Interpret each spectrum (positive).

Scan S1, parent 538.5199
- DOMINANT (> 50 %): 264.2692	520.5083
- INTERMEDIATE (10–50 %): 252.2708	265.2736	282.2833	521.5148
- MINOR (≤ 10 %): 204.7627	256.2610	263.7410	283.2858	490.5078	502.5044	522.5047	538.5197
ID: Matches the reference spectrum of Cer 18:1;O2/16:0: C34H67NO3, ion [M+H]+. Double-bond positions are not determined. Belongs to ceramide. Eluted at 835 s.
Fragment ions: 252.2708 C17H34N+; 264.2692 C18H34N+; 520.5083 C34H66NO2+ loss of H2O; 538.5197 precursor

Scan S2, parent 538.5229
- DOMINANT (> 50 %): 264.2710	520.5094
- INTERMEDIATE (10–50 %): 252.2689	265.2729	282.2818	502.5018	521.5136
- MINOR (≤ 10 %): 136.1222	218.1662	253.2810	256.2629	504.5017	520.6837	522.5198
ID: ceramide; Cer 18:1;O2/16:0; C34H67NO3; [M+H]+. Eluted at 834 s.
Fragment ions: 252.2689 C17H34N+; 264.2710 C18H34N+; 282.2818 C18H36NO+; 502.5018 C34H64NO+ loss of 2 H2O; 520.5094 C34H66NO2+ loss of H2O

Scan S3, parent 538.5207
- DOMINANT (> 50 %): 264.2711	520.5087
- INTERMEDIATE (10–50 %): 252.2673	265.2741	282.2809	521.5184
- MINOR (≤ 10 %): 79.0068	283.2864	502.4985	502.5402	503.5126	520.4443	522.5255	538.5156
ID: Head-group and chain ions give ceramide: Cer 18:1;O2/16:0, C34H67NO3, [M+H]+. Double-bond positions are not determined. Eluted at 836 s.
Fragment ions: 252.2673 C17H34N+; 264.2711 C18H34N+; 282.2809 C18H36NO+; 502.4985 C34H64NO+ loss of 2 H2O; 520.5087 C34H66NO2+ loss of H2O; 538.5156 precursor

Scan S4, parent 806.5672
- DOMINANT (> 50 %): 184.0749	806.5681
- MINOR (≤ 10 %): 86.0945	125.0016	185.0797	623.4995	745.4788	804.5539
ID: [M+H]+ of PC 38:6, C46H80NO8P (rule-based lipid annotation). Eluted at 815 s.

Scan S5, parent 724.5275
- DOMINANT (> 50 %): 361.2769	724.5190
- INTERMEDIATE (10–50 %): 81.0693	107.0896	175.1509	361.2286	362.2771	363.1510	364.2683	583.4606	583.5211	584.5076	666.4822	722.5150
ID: Unassigned. Eluted at 839 s.

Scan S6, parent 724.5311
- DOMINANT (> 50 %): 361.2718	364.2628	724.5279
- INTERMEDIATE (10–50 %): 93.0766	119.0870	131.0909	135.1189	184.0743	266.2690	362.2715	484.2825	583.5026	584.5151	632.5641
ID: Composition C41H75NO7P+; not identified further. Likely class: Glycerophospholipids. Eluted at 840 s.
Fragment ions: 119.0870 C9H11+; 184.0743 C5H15NO4P+; 361.2718 C23H37O3+; 362.2715 C22H36NO3+; 484.2825 C25H43NO6P+; 584.5151 C35H71NO3P+ loss of C6H4O4; 632.5641 C40H74NO4+ loss of CHO3P; 724.5279 precursor

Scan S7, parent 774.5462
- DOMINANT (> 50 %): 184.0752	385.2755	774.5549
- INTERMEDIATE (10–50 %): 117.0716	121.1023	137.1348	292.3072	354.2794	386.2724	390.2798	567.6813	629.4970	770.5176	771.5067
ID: Unknown. Eluted at 816 s.

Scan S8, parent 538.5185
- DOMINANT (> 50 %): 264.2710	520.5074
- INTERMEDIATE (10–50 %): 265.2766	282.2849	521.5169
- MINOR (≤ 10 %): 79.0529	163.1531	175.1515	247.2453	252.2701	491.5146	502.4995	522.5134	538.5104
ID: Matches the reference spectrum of Cer 18:1;O2/16:0: C34H67NO3, ion [M+H]+. (ceramide). Eluted at 828 s.
Fragment ions: 252.2701 C17H34N+; 264.2710 C18H34N+; 502.4995 C34H64NO+ loss of 2 H2O; 520.5074 C34H66NO2+ loss of H2O

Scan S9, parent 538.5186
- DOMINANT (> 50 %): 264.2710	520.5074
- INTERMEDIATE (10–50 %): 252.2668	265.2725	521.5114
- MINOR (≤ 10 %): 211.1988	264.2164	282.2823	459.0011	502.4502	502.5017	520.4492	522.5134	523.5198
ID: Cer 18:1;O2/16:0, C34H67NO3, [M+H]+; ceramide by its class-specific fragments. Eluted at 833 s.
Fragment ions: 264.2710 C18H34N+; 502.5017 C34H64NO+ loss of 2 H2O; 520.5074 C34H66NO2+ loss of H2O

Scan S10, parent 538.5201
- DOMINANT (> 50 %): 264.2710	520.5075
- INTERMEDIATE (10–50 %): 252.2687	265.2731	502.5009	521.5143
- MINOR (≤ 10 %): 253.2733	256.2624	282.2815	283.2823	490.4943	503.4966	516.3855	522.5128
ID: Cer 18:1;O2/16:0, C34H67NO3, [M+H]+; ceramide by its class-specific fragments. Eluted at 837 s.
Fragment ions: 252.2687 C17H34N+; 256.2624 C16H34NO+; 264.2710 C18H34N+; 282.2815 C18H36NO+; 502.5009 C34H64NO+ loss of 2 H2O; 520.5075 C34H66NO2+ loss of H2O

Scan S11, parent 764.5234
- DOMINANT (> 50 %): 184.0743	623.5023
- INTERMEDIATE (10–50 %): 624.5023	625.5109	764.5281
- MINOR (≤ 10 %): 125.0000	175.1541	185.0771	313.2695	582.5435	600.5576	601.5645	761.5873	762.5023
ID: Composition C43H75NO8P+; not identified further. Likely class: Glycerophospholipids. Eluted at 791 s.
Fragment ions: 125.0000 C2H6O4P+; 184.0743 C5H15NO4P+; 764.5281 precursor

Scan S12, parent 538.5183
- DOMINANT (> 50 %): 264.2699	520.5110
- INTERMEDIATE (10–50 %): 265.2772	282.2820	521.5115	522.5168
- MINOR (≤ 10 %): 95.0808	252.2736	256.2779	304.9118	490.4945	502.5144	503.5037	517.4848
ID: [M+H]+ of Cer 18:1;O2/16:0, C34H67NO3 (rule-based lipid annotation). Eluted at 829 s.
Fragment ions: 264.2699 C18H34N+; 520.5110 C34H66NO2+ loss of H2O

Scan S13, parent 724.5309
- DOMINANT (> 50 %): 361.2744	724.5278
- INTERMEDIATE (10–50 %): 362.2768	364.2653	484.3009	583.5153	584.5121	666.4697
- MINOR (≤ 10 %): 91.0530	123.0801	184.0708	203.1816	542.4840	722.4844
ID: Composition C41H75NO7P+; not identified further. Likely class: Glycerophospholipids. Eluted at 842 s.
Fragment ions: 123.0801 C8H11O+; 361.2744 C23H37O3+; 364.2653 C25H34NO+; 724.5278 precursor

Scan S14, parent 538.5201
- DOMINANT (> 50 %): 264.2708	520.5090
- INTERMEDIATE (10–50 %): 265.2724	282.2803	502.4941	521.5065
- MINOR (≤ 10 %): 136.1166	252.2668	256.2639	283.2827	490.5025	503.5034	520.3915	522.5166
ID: Cer 18:1;O2/16:0, C34H67NO3, [M+H]+; ceramide by its class-specific fragments. Eluted at 839 s.
Fragment ions: 264.2708 C18H34N+; 282.2803 C18H36NO+; 490.5025 C33H64NO+ loss of CH4O2; 520.5090 C34H66NO2+ loss of H2O

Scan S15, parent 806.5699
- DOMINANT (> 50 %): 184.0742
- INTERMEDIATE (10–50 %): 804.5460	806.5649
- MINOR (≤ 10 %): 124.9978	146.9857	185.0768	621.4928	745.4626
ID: Likely formula C46H80NO8P ([M+H]+, ion C46H81NO8P+). Likely class: Glycerophospholipids. Eluted at 839 s.
Fragment ions: 146.9857 C4H4O4P+; 184.0742 C5H15NO4P+; 806.5649 precursor

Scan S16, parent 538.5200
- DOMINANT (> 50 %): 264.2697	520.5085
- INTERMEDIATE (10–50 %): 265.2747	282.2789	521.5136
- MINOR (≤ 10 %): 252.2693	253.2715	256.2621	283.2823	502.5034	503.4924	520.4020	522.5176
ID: Fragments are those of a ceramide. Mass fits Cer 18:1;O2/16:0, C34H67NO3, as [M+H]+. Eluted at 831 s.
Fragment ions: 252.2693 C17H34N+; 264.2697 C18H34N+; 282.2789 C18H36NO+; 520.5085 C34H66NO2+ loss of H2O

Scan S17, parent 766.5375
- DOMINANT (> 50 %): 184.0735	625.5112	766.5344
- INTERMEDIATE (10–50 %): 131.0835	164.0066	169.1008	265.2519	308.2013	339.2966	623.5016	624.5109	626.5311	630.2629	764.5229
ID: Composition C43H77NO8P+; not identified further. Likely class: Glycerophospholipids. Eluted at 817 s.
Fragment ions: 169.1008 C13H13+; 184.0735 C5H15NO4P+; 265.2519 C18H33O+; 624.5109 C37H71NO4P+ loss of C6H6O4; 626.5311 C37H73NO4P+ loss of C6H4O4; 766.5344 precursor

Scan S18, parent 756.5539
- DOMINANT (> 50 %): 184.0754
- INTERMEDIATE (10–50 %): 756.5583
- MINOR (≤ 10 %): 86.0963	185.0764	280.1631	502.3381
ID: Fragments are those of a phosphatidylcholine. Mass fits PC 34:3, C42H78NO8P, as [M+H]+. Only the total of carbons and double bonds is known. Eluted at 815 s.
Fragment ions: 184.0754 C12H10NO+; 756.5583 precursor

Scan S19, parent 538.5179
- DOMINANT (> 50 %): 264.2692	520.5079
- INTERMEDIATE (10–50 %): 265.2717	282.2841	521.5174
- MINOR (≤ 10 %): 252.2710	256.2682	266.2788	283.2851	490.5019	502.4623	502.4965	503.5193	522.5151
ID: Cer 18:1;O2/16:0, C34H67NO3, [M+H]+ (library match). Double-bond positions are not determined. Compound class: ceramide. Eluted at 833 s.
Fragment ions: 252.2710 C17H34N+; 264.2692 C18H34N+; 490.5019 C33H64NO+ loss of CH4O2; 502.4965 C34H64NO+ loss of 2 H2O; 520.5079 C34H66NO2+ loss of H2O

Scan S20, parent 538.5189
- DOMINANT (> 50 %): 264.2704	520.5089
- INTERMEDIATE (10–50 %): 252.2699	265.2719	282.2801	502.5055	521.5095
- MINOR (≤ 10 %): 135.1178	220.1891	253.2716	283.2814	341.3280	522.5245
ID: Lipid: Cer 18:1;O2/16:0 (C34H67NO3, [M+H]+). Eluted at 840 s.
Fragment ions: 252.2699 C17H34N+; 264.2704 C18H34N+; 282.2801 C18H36NO+; 520.5089 C34H66NO2+ loss of H2O

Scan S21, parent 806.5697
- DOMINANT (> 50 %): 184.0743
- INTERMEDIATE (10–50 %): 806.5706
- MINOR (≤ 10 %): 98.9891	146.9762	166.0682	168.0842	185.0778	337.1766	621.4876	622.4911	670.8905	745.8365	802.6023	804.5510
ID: [M+H]+ of PC 38:6, C46H80NO8P (rule-based lipid annotation). Only the total of carbons and double bonds is known. Eluted at 813 s.
Fragment ions: 184.0743 C5H15NO4P+; 806.5706 precursor

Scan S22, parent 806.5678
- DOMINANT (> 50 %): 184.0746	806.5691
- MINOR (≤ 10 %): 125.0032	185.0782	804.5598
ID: PC 38:6, C46H80NO8P, [M+H]+; phosphatidylcholine by its class-specific fragments. Sum composition; the individual chains are not resolved. Eluted at 817 s.
Fragment ions: 184.0746 C5H15NO4P+; 806.5691 precursor

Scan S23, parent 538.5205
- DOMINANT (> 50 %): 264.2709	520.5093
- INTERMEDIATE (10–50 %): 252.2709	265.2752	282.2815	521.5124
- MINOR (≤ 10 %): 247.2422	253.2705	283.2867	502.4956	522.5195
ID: Head-group and chain ions give ceramide: Cer 18:1;O2/16:0, C34H67NO3, [M+H]+. Double-bond positions are not determined. Eluted at 830 s.
Fragment ions: 252.2709 C17H34N+; 264.2709 C18H34N+; 282.2815 C18H36NO+; 502.4956 C34H64NO+ loss of 2 H2O; 520.5093 C34H66NO2+ loss of H2O

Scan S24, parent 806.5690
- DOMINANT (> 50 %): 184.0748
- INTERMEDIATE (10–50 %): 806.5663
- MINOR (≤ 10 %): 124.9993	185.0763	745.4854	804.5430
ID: PC 38:6, C46H80NO8P, [M+H]+; phosphatidylcholine by its class-specific fragments. Sum composition; the individual chains are not resolved. Eluted at 818 s.

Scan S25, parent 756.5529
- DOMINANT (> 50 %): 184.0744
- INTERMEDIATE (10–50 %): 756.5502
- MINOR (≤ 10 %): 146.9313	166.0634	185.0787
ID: [M+H]+ of PC 34:3, C42H78NO8P (rule-based lipid annotation). Eluted at 816 s.
Fragment ions: 184.0744 C5H15NO4P+; 756.5502 precursor

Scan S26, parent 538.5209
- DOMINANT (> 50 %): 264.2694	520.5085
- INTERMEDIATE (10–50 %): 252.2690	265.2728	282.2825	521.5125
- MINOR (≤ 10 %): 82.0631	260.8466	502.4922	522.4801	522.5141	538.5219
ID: [M+H]+ of Cer 18:1;O2/16:0, C34H67NO3 (rule-based lipid annotation). Eluted at 837 s.
Fragment ions: 252.2690 C17H34N+; 264.2694 C18H34N+; 520.5085 C34H66NO2+ loss of H2O; 538.5219 precursor

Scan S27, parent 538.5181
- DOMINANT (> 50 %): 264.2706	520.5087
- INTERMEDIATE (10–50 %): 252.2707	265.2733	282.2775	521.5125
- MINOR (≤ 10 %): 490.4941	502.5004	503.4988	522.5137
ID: Level 3: Cer 18:1;O2/16:0 | C34H67NO3 | [M+H]+. Double-bond positions are not determined. Eluted at 832 s.
Fragment ions: 252.2707 C17H34N+; 264.2706 C18H34N+; 502.5004 C34H64NO+ loss of 2 H2O; 520.5087 C34H66NO2+ loss of H2O

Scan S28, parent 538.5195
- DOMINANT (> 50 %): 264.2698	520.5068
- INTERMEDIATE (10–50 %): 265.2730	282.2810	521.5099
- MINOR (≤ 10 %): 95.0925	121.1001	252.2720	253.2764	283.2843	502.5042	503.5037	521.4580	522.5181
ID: ceramide; Cer 18:1;O2/16:0; C34H67NO3; [M+H]+. Eluted at 829 s.
Fragment ions: 264.2698 C18H34N+; 282.2810 C18H36NO+; 520.5068 C34H66NO2+ loss of H2O

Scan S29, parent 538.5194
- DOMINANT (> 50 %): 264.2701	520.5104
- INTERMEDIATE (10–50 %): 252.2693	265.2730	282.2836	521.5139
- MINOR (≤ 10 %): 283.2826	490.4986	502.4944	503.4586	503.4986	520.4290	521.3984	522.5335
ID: Lipid Cer 18:1;O2/16:0 (C34H67NO3, [M+H]+), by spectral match. Double-bond positions are not determined. (ceramide). Eluted at 833 s.
Fragment ions: 252.2693 C17H34N+; 264.2701 C18H34N+; 490.4986 C33H64NO+ loss of CH4O2; 520.5104 C34H66NO2+ loss of H2O

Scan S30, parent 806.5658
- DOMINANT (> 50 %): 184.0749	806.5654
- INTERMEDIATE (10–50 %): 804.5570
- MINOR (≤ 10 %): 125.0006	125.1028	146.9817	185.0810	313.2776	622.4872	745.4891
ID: Likely formula C46H80NO8P ([M+H]+, ion C46H81NO8P+). Likely class: Glycerophospholipids. Eluted at 834 s.
Fragment ions: 125.0006 C2H6O4P+; 806.5654 precursor

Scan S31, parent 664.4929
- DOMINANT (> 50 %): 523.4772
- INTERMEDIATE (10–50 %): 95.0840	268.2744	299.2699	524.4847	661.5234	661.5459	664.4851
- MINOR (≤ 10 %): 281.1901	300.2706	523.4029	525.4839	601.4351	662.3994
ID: [M+H]+ of PE 30:0, C35H70NO8P (rule-based lipid annotation). Eluted at 792 s.
Fragment ions: 300.2706 C21H34N+; 523.4772 C33H63O4+ loss of C2H8NO4P; 664.4851 precursor

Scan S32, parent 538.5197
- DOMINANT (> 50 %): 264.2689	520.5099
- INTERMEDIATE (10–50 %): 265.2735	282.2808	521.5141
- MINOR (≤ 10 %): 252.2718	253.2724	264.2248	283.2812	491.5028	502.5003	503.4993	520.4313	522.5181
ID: ceramide; Cer 18:1;O2/16:0; C34H67NO3; [M+H]+. Eluted at 834 s.
Fragment ions: 264.2689 C18H34N+; 282.2808 C18H36NO+; 502.5003 C34H64NO+ loss of 2 H2O; 520.5099 C34H66NO2+ loss of H2O

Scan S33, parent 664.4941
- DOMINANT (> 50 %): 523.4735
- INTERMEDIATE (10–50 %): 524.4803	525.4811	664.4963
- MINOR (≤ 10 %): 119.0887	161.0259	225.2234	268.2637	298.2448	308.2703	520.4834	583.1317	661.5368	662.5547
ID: Level 3: PE 30:0 | C35H70NO8P | [M+H]+. Sum composition; the individual chains are not resolved. Eluted at 791 s.
Fragment ions: 225.2234 C15H29O+; 268.2637 C17H34NO+; 520.4834 C30H67NO3P+ loss of C5H4O5; 523.4735 C33H63O4+ loss of C2H8NO4P; 664.4963 precursor

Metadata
Organism: Mus musculus
Instrument: maXis
Run details: strain: C57Bl/6; material: feces; method: reverse phase C18, ESI positive, maXis Impact HD; time: 6 months; genotype: Cd8a knockout; treatment: high-fat diet; antibiotics: none; health: NASH, obesity, CD8KO; extract: ethanol-water (9:1)
Title: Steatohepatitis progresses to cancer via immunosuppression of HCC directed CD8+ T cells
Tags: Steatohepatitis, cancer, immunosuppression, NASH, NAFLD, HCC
